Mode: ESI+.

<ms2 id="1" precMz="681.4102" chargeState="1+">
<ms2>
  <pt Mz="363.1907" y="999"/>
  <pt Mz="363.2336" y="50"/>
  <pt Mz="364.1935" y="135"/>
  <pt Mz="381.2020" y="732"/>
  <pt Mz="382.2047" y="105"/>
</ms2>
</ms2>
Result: Unknown. Retention 337 s.

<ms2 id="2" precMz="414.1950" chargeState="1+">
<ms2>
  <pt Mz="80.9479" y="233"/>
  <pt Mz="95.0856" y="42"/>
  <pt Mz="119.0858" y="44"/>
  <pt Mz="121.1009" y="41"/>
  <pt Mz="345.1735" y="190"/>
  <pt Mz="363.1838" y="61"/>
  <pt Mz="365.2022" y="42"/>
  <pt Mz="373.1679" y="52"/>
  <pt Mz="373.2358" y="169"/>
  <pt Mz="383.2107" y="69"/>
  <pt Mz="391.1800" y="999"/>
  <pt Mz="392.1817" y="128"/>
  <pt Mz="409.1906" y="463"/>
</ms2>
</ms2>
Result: Unassigned. Retention 332 s.

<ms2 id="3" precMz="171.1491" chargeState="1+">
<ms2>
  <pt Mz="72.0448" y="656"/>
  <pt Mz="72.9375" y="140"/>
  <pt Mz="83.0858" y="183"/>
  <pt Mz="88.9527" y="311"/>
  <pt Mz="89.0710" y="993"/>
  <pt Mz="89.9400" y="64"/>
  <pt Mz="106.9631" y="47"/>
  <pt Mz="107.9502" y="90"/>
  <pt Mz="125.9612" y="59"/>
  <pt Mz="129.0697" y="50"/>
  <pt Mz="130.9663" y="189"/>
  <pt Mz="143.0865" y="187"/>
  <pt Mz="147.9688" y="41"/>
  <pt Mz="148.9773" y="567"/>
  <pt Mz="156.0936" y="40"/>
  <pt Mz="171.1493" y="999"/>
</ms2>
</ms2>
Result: Composition C9H19N2O+; not identified further. Retention 328 s.
Chance of each structure for C9H18N2O [M+H]+: 3-Cyclohexyl-1,1-dimethylurea, CN(C)C(=O)NC1CCCCC1 (37%); other (63%)
Fragment ions: 72.0448: C3H6NO+; 83.0858: C6H11+; 89.0710: C3H9N2O+; 171.1493: C9H19N2O+ (precursor)

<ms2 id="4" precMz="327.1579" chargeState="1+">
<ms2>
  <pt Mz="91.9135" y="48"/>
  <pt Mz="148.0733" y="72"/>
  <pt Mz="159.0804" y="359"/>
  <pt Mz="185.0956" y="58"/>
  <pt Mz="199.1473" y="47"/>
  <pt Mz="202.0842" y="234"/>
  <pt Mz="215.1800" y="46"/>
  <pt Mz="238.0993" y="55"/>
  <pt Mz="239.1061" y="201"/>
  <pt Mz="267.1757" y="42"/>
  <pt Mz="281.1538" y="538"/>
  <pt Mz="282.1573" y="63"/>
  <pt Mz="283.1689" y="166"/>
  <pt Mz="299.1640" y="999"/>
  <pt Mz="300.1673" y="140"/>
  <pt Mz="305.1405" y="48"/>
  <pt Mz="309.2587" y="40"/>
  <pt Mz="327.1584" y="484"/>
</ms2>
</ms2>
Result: Composition C20H23O4+; not identified further. Retention 322 s.
Chance of each structure for C20H22O4 [M+H]+: triptonolide, CC(C)c1ccc2c(c1O)C(=O)CC1C3=C(CCC21C)C(=O)OC3 (23%); CC(C)C1=CC2=CC3OC(=O)C4(C)CCC=C(C2=C(O)C1=O)C34C (11%); CC(C)c1cc2c(cc1O)C1(C)CCCC3(C)C(=O)OC(=C31)C2=O (9%); Triptoquinonide, CC(C)C1=CC(=O)C2=C(CCC3C4=C(CCC23C)C(=O)OC4)C1=O (5%); other (52%)
Fragment ions: 159.0804: C11H11O+; 185.0956: C13H13O+; 199.1473: C15H19+; 239.1061: C16H15O2+; 281.1538: C19H21O2+; 283.1689: C19H23O2+; 299.1640: C19H23O3+; 327.1584: C20H23O4+ (precursor)

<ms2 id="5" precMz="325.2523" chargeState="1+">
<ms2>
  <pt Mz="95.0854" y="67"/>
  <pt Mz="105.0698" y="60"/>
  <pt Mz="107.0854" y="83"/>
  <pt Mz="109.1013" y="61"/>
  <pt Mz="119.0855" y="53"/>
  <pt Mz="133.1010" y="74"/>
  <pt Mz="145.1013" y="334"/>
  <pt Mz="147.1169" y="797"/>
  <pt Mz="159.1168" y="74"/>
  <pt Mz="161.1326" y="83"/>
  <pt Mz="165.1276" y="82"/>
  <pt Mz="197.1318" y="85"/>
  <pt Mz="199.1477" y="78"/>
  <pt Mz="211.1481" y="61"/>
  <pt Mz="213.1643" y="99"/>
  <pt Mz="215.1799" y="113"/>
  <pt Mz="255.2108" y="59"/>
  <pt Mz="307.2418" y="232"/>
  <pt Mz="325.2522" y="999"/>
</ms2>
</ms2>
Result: Composition C23H33O+; not identified further. Retention 330 s.
Fragment ions: 95.0854: C7H11+; 105.0698: C8H9+; 107.0854: C8H11+; 109.1013: C8H13+; 119.0855: C9H11+; 133.1010: C10H13+; 145.1013: C11H13+; 147.1169: C11H15+; 159.1168: C12H15+; 161.1326: C12H17+; 165.1276: C11H17O+; 197.1318: C15H17+; 199.1477: C15H19+; 211.1481: C16H19+; 213.1643: C16H21+; 215.1799: C16H23+; 255.2108: C19H27+; 307.2418: C23H31+; 325.2522: C23H33O+ (precursor)

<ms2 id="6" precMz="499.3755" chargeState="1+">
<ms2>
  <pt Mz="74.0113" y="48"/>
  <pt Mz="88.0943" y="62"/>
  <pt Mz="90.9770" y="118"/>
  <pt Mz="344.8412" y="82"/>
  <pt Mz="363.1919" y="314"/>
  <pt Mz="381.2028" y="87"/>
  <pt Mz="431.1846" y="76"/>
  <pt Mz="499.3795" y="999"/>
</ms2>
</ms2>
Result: Unassigned. Retention 340 s.

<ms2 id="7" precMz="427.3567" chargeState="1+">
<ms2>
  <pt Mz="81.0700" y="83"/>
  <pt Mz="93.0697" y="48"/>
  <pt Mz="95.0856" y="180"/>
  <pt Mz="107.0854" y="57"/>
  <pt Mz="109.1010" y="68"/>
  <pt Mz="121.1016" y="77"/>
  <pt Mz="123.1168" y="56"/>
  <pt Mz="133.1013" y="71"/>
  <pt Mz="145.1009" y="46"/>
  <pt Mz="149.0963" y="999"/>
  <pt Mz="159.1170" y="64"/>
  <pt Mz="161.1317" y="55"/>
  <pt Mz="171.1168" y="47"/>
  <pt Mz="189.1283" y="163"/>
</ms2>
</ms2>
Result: Composition C29H47O2+; not identified further. Likely class: Prenol lipids. Retention 330 s.
Fragment ions: 81.0700: C6H9+; 93.0697: C7H9+; 95.0856: C7H11+; 107.0854: C8H11+; 109.1010: C8H13+; 121.1016: C9H13+; 123.1168: C9H15+; 133.1013: C10H13+; 145.1009: C11H13+; 149.0963: C10H13O+; 159.1170: C12H15+; 161.1317: C12H17+; 171.1168: C13H15+; 189.1283: C13H17O+

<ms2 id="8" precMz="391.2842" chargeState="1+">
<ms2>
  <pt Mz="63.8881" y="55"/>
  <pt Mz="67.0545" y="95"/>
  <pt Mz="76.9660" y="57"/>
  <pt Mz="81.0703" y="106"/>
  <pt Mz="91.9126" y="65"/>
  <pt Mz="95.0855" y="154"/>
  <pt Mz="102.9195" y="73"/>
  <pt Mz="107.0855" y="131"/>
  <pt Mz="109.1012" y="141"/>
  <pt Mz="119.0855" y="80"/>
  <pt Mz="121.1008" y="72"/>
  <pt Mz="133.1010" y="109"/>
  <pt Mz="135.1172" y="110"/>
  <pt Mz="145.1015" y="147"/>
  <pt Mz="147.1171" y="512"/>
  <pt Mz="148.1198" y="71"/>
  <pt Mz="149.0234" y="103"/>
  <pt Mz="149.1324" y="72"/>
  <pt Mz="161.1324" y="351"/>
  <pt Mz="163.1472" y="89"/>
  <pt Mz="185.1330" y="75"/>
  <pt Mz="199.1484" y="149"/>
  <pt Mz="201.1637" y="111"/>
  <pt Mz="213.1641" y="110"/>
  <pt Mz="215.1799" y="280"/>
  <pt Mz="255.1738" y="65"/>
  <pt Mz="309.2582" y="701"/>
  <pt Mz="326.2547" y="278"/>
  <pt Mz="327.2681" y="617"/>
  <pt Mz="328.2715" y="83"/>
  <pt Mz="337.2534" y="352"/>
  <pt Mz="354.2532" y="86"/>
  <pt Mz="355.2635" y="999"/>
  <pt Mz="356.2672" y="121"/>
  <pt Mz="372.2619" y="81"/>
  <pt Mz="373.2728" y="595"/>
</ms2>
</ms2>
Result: Composition C24H39O4+; not identified further. Retention 330 s.
Fragment ions: 67.0545: C5H7+; 81.0703: C6H9+; 95.0855: C7H11+; 107.0855: C8H11+; 109.1012: C8H13+; 119.0855: C9H11+; 121.1008: C9H13+; 133.1010: C10H13+; 135.1172: C10H15+; 145.1015: C11H13+; 147.1171: C11H15+; 149.0234: C8H5O3+; 149.1324: C11H17+; 161.1324: C12H17+; 185.1330: C14H17+; 199.1484: C15H19+; 201.1637: C15H21+; 213.1641: C16H21+; 215.1799: C16H23+; 309.2582: C23H33+; 327.2681: C23H35O+; 337.2534: C24H33O+; 355.2635: C24H35O2+; 373.2728: C24H37O3+

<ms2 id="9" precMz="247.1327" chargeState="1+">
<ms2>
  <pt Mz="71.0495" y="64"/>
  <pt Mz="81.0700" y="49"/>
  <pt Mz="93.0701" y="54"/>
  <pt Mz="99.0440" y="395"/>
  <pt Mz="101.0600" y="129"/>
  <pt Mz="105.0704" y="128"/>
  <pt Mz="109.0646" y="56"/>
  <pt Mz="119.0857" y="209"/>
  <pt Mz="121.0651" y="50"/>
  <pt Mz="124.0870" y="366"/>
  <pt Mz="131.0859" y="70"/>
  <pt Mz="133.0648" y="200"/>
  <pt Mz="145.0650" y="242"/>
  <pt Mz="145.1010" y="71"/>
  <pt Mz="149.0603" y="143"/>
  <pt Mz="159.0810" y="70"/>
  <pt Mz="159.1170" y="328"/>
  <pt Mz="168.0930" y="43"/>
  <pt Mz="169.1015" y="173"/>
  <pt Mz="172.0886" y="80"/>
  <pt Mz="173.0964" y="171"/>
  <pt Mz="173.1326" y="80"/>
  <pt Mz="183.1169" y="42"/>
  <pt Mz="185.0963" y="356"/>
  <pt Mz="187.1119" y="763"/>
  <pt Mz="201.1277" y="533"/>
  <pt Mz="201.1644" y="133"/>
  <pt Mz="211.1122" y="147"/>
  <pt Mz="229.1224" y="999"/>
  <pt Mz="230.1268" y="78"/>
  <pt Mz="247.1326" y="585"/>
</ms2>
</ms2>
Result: Composition C15H19O3+; not identified further. Retention 337 s.
Fragment ions: 71.0495: C4H7O+; 81.0700: C6H9+; 93.0701: C7H9+; 99.0440: C5H7O2+; 101.0600: C5H9O2+; 105.0704: C8H9+; 109.0646: C7H9O+; 119.0857: C9H11+; 121.0651: C8H9O+; 131.0859: C10H11+; 133.0648: C9H9O+; 145.0650: C10H9O+; 145.1010: C11H13+; 149.0603: C9H9O2+; 159.0810: C11H11O+; 159.1170: C12H15+; 169.1015: C13H13+; 173.0964: C12H13O+; 173.1326: C13H17+; 183.1169: C14H15+; 185.0963: C13H13O+; 187.1119: C13H15O+; 201.1277: C14H17O+; 211.1122: C15H15O+; 229.1224: C15H17O2+; 247.1326: C15H19O3+ (precursor)

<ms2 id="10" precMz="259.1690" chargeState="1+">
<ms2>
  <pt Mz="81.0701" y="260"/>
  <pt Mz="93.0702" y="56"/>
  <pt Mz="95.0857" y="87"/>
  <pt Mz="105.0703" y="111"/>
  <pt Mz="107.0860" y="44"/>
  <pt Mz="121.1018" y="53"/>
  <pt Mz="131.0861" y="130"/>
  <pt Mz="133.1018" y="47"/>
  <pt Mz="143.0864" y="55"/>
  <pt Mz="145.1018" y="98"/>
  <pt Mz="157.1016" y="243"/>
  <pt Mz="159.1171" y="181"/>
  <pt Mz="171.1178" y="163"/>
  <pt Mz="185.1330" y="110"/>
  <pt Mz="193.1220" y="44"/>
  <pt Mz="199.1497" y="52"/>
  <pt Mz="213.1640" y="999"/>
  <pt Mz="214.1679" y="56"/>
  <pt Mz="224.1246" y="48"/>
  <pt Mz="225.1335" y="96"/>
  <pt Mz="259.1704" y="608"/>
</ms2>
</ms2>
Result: Composition C17H23O2+; not identified further. Retention 325 s.
Chance of each structure for C17H22O2 [M+H]+: C=C1CCC2C(OC(=O)C23CC3C)C2C(=C)CCC12 (10%); other (90%)
Fragment ions: 81.0701: C6H9+; 93.0702: C7H9+; 95.0857: C7H11+; 105.0703: C8H9+; 107.0860: C8H11+; 121.1018: C9H13+; 131.0861: C10H11+; 133.1018: C10H13+; 143.0864: C11H11+; 145.1018: C11H13+; 157.1016: C12H13+; 159.1171: C12H15+; 171.1178: C13H15+; 185.1330: C14H17+; 193.1220: C12H17O2+; 213.1640: C16H21+; 259.1704: C17H23O2+ (precursor)

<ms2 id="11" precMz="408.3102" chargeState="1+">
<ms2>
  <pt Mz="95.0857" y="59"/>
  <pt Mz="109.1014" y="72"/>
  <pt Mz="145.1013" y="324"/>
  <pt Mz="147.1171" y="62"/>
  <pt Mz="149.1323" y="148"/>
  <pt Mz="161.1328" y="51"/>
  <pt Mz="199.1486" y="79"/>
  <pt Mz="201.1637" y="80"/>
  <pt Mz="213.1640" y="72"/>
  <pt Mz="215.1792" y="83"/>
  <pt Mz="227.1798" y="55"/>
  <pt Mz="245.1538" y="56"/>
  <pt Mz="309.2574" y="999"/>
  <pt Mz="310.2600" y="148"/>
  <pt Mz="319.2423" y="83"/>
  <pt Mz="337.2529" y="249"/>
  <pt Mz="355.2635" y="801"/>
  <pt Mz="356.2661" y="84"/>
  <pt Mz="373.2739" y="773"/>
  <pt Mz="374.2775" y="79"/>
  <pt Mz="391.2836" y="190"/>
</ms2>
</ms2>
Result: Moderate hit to 12-Ketolithocholic acid, C1C(O)CCC2(C)C1CCC1C2CC(=O)C2(C)C(C(C)CCC(=O)O)CCC12; C24H38O4 as [M+NH4]+. The formula is firmer than the structure. Retention 326 s.
Fragment ions: 95.0857: C7H11+; 109.1014: C8H13+; 145.1013: C11H13+; 147.1171: C11H15+; 149.1323: C11H17+; 161.1328: C12H17+; 199.1486: C15H19+; 201.1637: C15H21+; 213.1640: C16H21+; 215.1792: C16H23+; 309.2574: C23H33+; 337.2529: C24H33O+; 355.2635: C24H35O2+; 373.2739: C24H37O3+; 391.2836: C24H39O4+

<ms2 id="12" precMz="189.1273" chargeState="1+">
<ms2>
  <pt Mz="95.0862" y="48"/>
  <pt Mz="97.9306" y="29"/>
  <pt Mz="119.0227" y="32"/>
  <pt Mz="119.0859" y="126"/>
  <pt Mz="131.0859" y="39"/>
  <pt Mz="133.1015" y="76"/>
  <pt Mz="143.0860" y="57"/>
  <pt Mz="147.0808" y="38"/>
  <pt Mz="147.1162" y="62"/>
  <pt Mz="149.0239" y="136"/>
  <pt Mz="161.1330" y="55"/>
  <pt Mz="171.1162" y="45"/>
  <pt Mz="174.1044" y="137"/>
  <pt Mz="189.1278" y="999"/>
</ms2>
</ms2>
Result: Composition C13H17O+; not identified further. Possibly formed in the source. Retention 331 s.
Fragment ions: 95.0862: C7H11+; 119.0859: C9H11+; 131.0859: C10H11+; 133.1015: C10H13+; 143.0860: C11H11+; 147.0808: C10H11O+; 147.1162: C11H15+; 161.1330: C12H17+; 171.1162: C13H15+; 174.1044: C12H14O+•; 189.1278: C13H17O+ (precursor)

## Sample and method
Organism: Rattus norvegicus
Mass spectrometer: Q Exactive
Preparation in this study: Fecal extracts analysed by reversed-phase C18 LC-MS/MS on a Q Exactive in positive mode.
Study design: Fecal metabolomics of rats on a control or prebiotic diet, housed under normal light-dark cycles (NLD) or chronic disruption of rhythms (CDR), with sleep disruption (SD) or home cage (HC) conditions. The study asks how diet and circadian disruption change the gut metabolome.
Sample metadata: treatment: control diet; setting: normal light-dark cycle; material: feces
Dataset: ONR Primary - Rat - fecal
Repository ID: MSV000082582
